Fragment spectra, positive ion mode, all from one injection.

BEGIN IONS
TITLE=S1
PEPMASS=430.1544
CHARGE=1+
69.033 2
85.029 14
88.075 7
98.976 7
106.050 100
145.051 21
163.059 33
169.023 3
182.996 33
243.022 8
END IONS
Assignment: Ion C15H28NO13+, likely [M+H]+ of C15H27NO13; structure open. (p = 0.96). Retention time: 0.7 min.

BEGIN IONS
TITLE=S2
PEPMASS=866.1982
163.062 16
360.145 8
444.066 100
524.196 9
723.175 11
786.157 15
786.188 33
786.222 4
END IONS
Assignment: Not annotated. Retention time: 0.8 min.

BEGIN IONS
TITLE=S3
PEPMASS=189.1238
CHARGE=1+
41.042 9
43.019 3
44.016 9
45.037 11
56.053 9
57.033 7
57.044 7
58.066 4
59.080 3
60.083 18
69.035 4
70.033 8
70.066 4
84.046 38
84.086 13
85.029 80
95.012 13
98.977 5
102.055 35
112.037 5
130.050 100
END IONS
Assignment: The ion is C8H17N2O3+. (p = 1.00). Retention time: 0.7 min.
Candidates, with the chance of each: 30% DIBOA tetrahexose, C[N+](C)(C)C(CCC(N)=O)C(=O)[O-] as [M]+; 4% C[N+](C)(C)CC(CC(N)=O)C(=O)O as [M]+ (in silico); 66% other

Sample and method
Source given for the study: unidentified soil organisms
Mass spectrometer: TripleTOF 5600
Material: soil
Method: positive mode, TripleTOF 5600
Data set: Nitrogen deposition soil samples
Tags: untargeted soil metabolomics
Repository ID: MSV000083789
